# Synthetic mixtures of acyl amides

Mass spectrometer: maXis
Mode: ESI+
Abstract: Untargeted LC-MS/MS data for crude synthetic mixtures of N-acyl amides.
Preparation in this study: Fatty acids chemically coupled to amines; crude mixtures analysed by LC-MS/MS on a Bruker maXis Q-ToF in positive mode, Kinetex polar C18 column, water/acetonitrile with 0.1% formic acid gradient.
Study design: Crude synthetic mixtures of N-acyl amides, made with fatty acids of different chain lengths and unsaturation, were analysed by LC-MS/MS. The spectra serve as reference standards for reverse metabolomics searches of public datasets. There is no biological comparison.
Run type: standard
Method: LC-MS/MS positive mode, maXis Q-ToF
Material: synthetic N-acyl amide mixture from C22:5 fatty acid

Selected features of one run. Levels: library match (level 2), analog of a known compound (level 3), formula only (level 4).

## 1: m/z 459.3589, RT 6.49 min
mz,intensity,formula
84.0814,89,C5H10N+
91.0544,6,C7H7+
93.0702,5,C7H9+
105.0700,7,C8H9+
119.0846,7,
128.0683,5,
129.1028,55,C6H13N2O+
130.0864,100,C6H12NO2+
131.0890,17,
145.1023,8,C11H13+
147.1136,51,C6H15N2O2+
148.1176,5,
426.2602,5,
459.3584,34,precursor
Interpretation: Likely formula C28H46N2O3 ([M+H]+, ion C28H47N2O3+). Likely class: Carboxylic acids and derivatives.

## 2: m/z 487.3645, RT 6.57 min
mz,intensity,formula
112.0875,10,C5H10N3+
114.1031,3,C5H12N3+
115.0872,7,C5H11N2O+
116.0710,20,C5H10NO2+
117.0722,4,
130.0979,6,C5H12N3O+
131.0862,5,C10H11+
133.0997,4,
158.0930,35,C6H12N3O2+
175.1196,36,C6H15N4O2+
176.1223,3,
428.3167,8,C27H42NO3+ (CH5N3 lost)
470.3392,5,C28H44N3O3+ (NH3 lost)
487.3647,100,precursor
Interpretation: Likely formula C28H46N4O3 ([M+H]+, ion C28H47N4O3+). Likely class: Carboxylic acids and derivatives.

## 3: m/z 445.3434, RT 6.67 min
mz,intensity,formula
91.0548,7,C7H7+
93.0701,5,C7H9+
105.0702,5,C8H9+
115.0870,34,C5H11N2O+
116.0709,100,C5H10NO2+
117.0723,9,
119.0857,6,C9H11+
131.0859,8,C10H11+
133.0984,27,C5H13N2O2+
145.1017,7,C11H13+
159.1170,5,C12H15+
382.3116,3,C26H40NO+ (CH5NO2 lost)
428.3182,5,C27H42NO3+ (NH3 lost)
445.3433,10,precursor
Interpretation: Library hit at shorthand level: FA 22:5 amide of ornithine | C27H44N2O3 | [M+H]+. (N-acyl amide)

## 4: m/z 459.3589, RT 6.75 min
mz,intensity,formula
84.0813,100,C5H10N+
85.0845,6,
91.0546,3,
95.0603,3,
112.0864,4,
119.0854,3,
129.1029,6,C6H13N2O+
130.0866,57,C6H12NO2+
131.0881,8,
145.1019,3,
147.1132,23,C6H15N2O2+
396.3271,3,
424.3330,3,
459.3590,7,precursor
Interpretation: Likely formula C28H46N2O3 ([M+H]+, ion C28H47N2O3+).

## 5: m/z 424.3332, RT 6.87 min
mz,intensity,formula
83.0618,5,
95.0608,78,C5H7N2+
96.0639,3,
112.0869,100,C5H10N3+
113.0891,7,
121.0704,3,
123.0824,3,
179.1059,3,
277.1456,3,
408.2412,3,
408.3416,4,
424.3324,27,precursor
Interpretation: Likely formula C27H41N3O ([M+H]+, ion C27H42N3O+). Likely class: Fatty Acyls.

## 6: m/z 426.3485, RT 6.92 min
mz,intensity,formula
83.0620,3,
91.0539,3,
95.0608,81,C5H7N2+
96.0631,11,
99.0482,3,
112.0874,100,C5H10N3+
113.0931,2,
117.0708,3,
120.0850,3,
144.0815,5,C10H10N+
237.1093,3,
408.3393,4,C27H42N3+ (H2O lost)
424.3371,14,
426.3494,37,precursor
Interpretation: Likely formula C27H43N3O ([M+H]+, ion C27H44N3O+). Likely class: Fatty Acyls.

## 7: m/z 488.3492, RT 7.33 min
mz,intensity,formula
91.0545,14,C7H7+
105.0703,16,C8H9+
113.0714,50,C5H9N2O+
117.0693,19,C9H9+
119.0858,15,C9H11+
131.0858,35,C10H11+
133.1018,25,C10H13+
145.1009,30,C11H13+
147.1175,16,C11H15+
159.0770,100,C6H11N2O3+
159.1167,24,C12H15+
173.1330,21,C13H17+
201.1645,14,C15H21+
313.2537,25,C22H33O+ (C6H13N3O3 lost)
Interpretation: Composition C28H46N3O4+; not identified further. Likely class: Carboxylic acids and derivatives.

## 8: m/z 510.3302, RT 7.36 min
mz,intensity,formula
123.0430,2,
137.0685,6,C5H10N2NaO+
138.0523,4,
152.0802,22,C5H11N3NaO+
153.0646,12,C5H10N2NaO2+
181.0590,8,C6H10N2NaO3+
198.0857,27,C6H13N3NaO3+
199.0849,2,C10H12N2NaO+
370.3137,5,
449.3127,2,
467.3263,4,C27H44N2NaO3+ (HNCO lost)
493.3045,21,C28H42N2NaO4+ (NH3 lost)
494.3059,9,
510.3311,100,precursor
Interpretation: Likely formula C28H45N3O4 ([M+Na]+, ion C28H45N3NaO4+). Another ion of the same compound would help confirm this.

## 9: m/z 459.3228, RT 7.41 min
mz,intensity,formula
83.0609,6,C4H7N2+
84.0451,21,C4H6NO+
91.0550,5,C7H7+
101.0713,4,C4H9N2O+
105.0703,5,C8H9+
119.0858,5,C9H11+
129.0665,22,C5H9N2O2+
130.0501,100,C5H8NO3+
131.0539,7,
131.0861,8,C10H11+
133.1026,5,C10H13+
145.1017,7,C11H13+
147.0770,30,C5H11N2O3+
159.1170,6,C12H15+
Interpretation: Composition C27H43N2O4+; not identified further.

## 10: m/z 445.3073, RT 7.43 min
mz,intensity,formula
87.0556,26,C3H7N2O+
88.0399,10,C3H6NO2+
91.0544,15,C7H7+
105.0703,15,C8H9+
119.0862,17,C9H11+
121.0647,24,C8H9O+
121.1016,11,C9H13+
131.0864,24,C10H11+
133.0611,100,C4H9N2O3+
133.1021,21,C10H13+
145.1021,19,C11H13+
159.1181,14,C12H15+
173.1331,16,C13H17+
313.2518,12,
Interpretation: C26H40N2O4, seen as [M+H]+: FA 22:5 amide of asparagine. Compound class: N-acyl amide.

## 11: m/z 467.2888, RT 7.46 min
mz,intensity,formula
86.0591,7,
88.1121,13,C5H14N+
107.0859,6,C8H11+
121.0657,17,C8H9O+
137.0568,6,
138.0173,8,C4H5NNaO3+
155.0433,100,C4H8N2NaO3+
159.1160,10,
179.0683,7,C8H12NaO3+
181.0865,9,C10H13O3+
450.2599,31,
451.2704,14,C26H38NNaO4+•
465.2536,6,
467.2907,91,precursor
Interpretation: Likely formula C26H40N2O4 ([M+Na]+, ion C26H40N2NaO4+). Likely class: Carboxylic acids and derivatives.

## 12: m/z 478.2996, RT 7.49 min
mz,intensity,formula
75.0270,6,C3H7S+
102.0551,14,C4H8NO2+
119.0859,5,C9H11+
131.0861,7,C10H11+
149.0276,52,C5H9O3S+
156.0661,8,C7H10NO3+
159.1178,4,C12H15+
166.0540,100,C5H12NO3S+
167.0567,7,
168.0508,5,
368.2960,10,C25H38NO+ (C2H6O3S lost)
414.3013,99,C26H40NO3+ (CH4OS lost)
415.3042,32,
416.3096,5,
Interpretation: Likely formula C27H43NO4S ([M+H]+, ion C27H44NO4S+).

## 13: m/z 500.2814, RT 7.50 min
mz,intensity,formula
124.0385,12,
144.0813,4,C10H10N+
152.0334,7,
180.0615,4,
188.0351,22,
261.1331,7,
274.1443,8,C16H20NO3+
301.1649,4,
314.1765,7,
436.2832,83,C26H39NNaO3+ (CH4OS lost)
437.2882,27,
438.2938,6,
485.2559,6,
500.2824,100,precursor
Interpretation: Likely formula C27H43NO4S ([M+Na]+, ion C27H43NNaO4S+). Another ion of the same compound would help confirm this.

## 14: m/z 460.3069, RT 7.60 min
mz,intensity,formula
84.0457,38,
93.0704,12,C7H9+
102.0548,37,C4H8NO2+
105.0693,24,C8H9+
117.0697,16,C9H9+
130.0507,85,C5H8NO3+
131.0851,35,C10H11+
135.1169,15,C10H15+
145.1017,17,C11H13+
147.1170,17,C11H15+
148.0605,100,C5H10NO4+
159.1160,18,
173.1348,18,
313.2509,14,
Interpretation: Likely formula C27H41NO5 ([M+H]+, ion C27H42NO5+). Likely class: Carboxylic acids and derivatives.

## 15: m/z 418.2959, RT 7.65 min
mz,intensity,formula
91.0547,31,C7H7+
93.0704,25,C7H9+
105.0706,32,C8H9+
106.0503,100,C3H8NO3+
107.0856,19,C8H11+
117.0703,29,C9H9+
119.0858,34,C9H11+
121.1014,19,C9H13+
131.0861,52,C10H11+
133.1013,38,C10H13+
145.1015,49,C11H13+
147.1176,23,C11H15+
159.1177,29,C12H15+
173.1325,23,C13H17+
Interpretation: Likely formula C25H39NO4 ([M+H]+, ion C25H40NO4+). Likely class: Carboxylic acids and derivatives.

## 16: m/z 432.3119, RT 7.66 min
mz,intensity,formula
91.0548,10,C7H7+
93.0705,9,C7H9+
102.0553,16,C4H8NO2+
105.0702,10,C8H9+
117.0703,10,C9H9+
119.0852,12,C9H11+
120.0659,100,C4H10NO3+
121.1021,8,C9H13+
131.0860,21,C10H11+
133.1016,14,C10H13+
145.1018,17,C11H13+
159.1169,14,C12H15+
173.1329,10,C13H17+
313.2523,9,
Interpretation: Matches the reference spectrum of FA 22:5 amide of threonine: C26H41NO4, ion [M+H]+.

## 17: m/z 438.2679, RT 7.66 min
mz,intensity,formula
119.0857,12,C9H11+
126.0223,100,C2H8NO3S+
131.0859,17,C10H11+
133.1016,16,C10H13+
145.1016,15,C11H13+
147.1173,15,C11H15+
159.1171,17,C12H15+
161.1331,14,C12H17+
173.1332,14,C13H17+
175.1487,14,C13H19+
187.1484,13,C14H19+
201.1640,12,C15H21+
313.2538,37,C22H33O+ (C2H7NO3S lost)
438.2674,26,precursor
Interpretation: Composition C24H40NO4S+; not identified further. Likely class: Fatty Acyls.

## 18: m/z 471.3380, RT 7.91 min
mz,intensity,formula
117.0688,3,
131.0846,2,
143.0748,4,
144.0812,100,C10H10N+
145.0853,13,
224.1444,2,
471.3369,2,precursor
Interpretation: [M+H]+ of FA 22:6 amide of tryptamine, C32H42N2O; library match, given at the level the spectrum supports. Belongs to N-acyl amide.

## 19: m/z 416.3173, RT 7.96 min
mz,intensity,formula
86.0608,100,C4H8NO+
87.0444,27,C4H7O2+
91.0547,16,C7H7+
93.0702,13,C7H9+
104.0707,33,C4H10NO2+
105.0704,18,C8H9+
117.0699,17,C9H9+
119.0859,20,C9H11+
131.0858,38,C10H11+
133.1013,17,C10H13+
145.1019,28,C11H13+
147.1173,14,C11H15+
159.1179,20,C12H15+
173.1334,12,C13H17+
Interpretation: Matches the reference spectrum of FA 22:5 amide of gamma-aminobutyric acid: C26H41NO3, ion [M+H]+. (N-acyl amide)

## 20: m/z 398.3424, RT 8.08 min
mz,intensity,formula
79.0545,30,C6H7+
90.0557,48,
91.0550,46,C7H7+
93.0701,34,C7H9+
105.0699,44,C8H9+
117.0700,38,C9H9+
119.0858,50,C9H11+
131.0856,100,C10H11+
133.1012,52,C10H13+
145.1020,87,C11H13+
147.1177,41,C11H15+
159.1176,53,C12H15+
173.1329,42,C13H17+
313.2525,43,
Interpretation: Tentative: *NCCCCC with * = one 22:6 acyl chain (C27H43NO, [M+H]+).

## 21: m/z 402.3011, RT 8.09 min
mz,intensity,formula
90.0557,49,C3H8NO2+
91.0551,40,C7H7+
93.0703,32,C7H9+
105.0702,45,C8H9+
117.0701,43,C9H9+
119.0859,51,C9H11+
131.0860,100,C10H11+
133.1013,55,C10H13+
145.1018,84,C11H13+
147.1171,36,C11H15+
159.1177,60,C12H15+
173.1333,45,C13H17+
201.1644,29,C15H21+
313.2540,44,C22H33O+ (C3H7NO2 lost)
Interpretation: Composition C25H40NO3+; not identified further. Likely class: Carboxylic acids and derivatives.

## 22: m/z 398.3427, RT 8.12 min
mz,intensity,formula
88.1128,29,C5H14N+
91.0545,31,C7H7+
105.0698,24,C8H9+
117.0699,81,C9H9+
119.0856,24,C9H11+
121.1024,22,C9H13+
131.0856,100,C10H11+
133.1022,36,C10H13+
145.1018,73,C11H13+
147.1182,22,C11H15+
157.1017,23,C12H13+
159.1176,51,C12H15+
173.1322,21,C13H17+
398.3450,26,precursor
Interpretation: *NCCCCC with * = one 22:6 acyl chain, C27H43NO, [M+H]+ (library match).

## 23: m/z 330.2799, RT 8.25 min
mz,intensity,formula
91.0544,65,C7H7+
93.0706,61,C7H9+
95.0860,45,C7H11+
105.0702,97,C8H9+
107.0856,46,C8H11+
119.0859,86,C9H11+
121.1015,50,C9H13+
131.0858,100,C10H11+ (C12H25NO lost)
133.1018,100,C10H13+ (C12H23NO lost)
145.1012,94,C11H13+ (C11H23NO lost)
147.1173,67,C11H15+ (C11H21NO lost)
159.1179,70,C12H15+ (C10H21NO lost)
161.1333,54,C12H17+ (C10H19NO lost)
173.1333,51,C13H17+ (C9H19NO lost)
Interpretation: Composition C22H36NO+; not identified further.

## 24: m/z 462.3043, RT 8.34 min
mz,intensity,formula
102.0552,10,C4H8NO2+
104.0532,61,C4H10NS+
105.0695,10,C8H9+
119.0863,11,C9H11+
131.0856,26,C10H11+
133.0320,84,C5H9O2S+
133.1015,15,C10H13+
145.1009,17,C11H13+
147.1175,9,C11H15+
150.0590,100,C5H12NO2S+
159.1170,17,C12H15+
173.1332,12,C13H17+
313.2530,13,C22H33O+ (C5H11NO2S lost)
414.3013,14,C26H40NO3+ (CH4S lost)
Interpretation: Lipid FA 22:5 amide of methionine (C27H43NO3S, [M+H]+), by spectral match.

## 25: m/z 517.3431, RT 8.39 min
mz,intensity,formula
118.0650,2,C8H8N+
130.0656,5,C9H8N+
131.0856,2,C10H11+
132.0811,6,C9H10N+
144.0809,6,C10H10N+
145.1015,2,C11H13+
146.0602,23,C9H8NO+
147.0634,2,
159.0922,30,C10H11N2+
160.0950,4,
170.0609,3,C11H8NO+
188.0712,100,C11H10NO2+
189.0745,14,
205.0978,10,C11H13N2O2+
Interpretation: C33H44N2O3, seen as [M+H]+: FA 22:5 amide of tryptophan.

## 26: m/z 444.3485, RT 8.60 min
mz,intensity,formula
86.0970,100,C5H12N+
91.0548,14,C7H7+
93.0705,12,C7H9+
105.0704,15,C8H9+
117.0704,14,C9H9+
119.0861,16,C9H11+
131.0859,31,C10H11+
132.1023,97,C6H14NO2+
133.1027,24,
145.1016,30,C11H13+
147.1172,14,C11H15+
159.1176,22,C12H15+
173.1331,14,C13H17+
313.2542,18,C22H33O+ (C6H13NO2 lost)
Interpretation: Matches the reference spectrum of FA 22:5 amide of leucine: C28H45NO3, ion [M+H]+.

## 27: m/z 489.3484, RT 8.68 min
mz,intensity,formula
130.0651,11,C9H8N+
131.0855,4,
132.0449,6,C8H6NO+
132.0807,8,C9H10N+
142.0649,4,
145.1014,2,
148.0766,3,
159.0921,62,C10H11N2+
160.0766,100,C10H10NO+
161.0792,11,
177.1032,28,C10H13N2O+
178.1071,3,
471.3385,4,
487.3626,24,
Interpretation: Likely formula C32H44N2O2 ([M+H]+, ion C32H45N2O2+). Likely class: Indoles and derivatives.
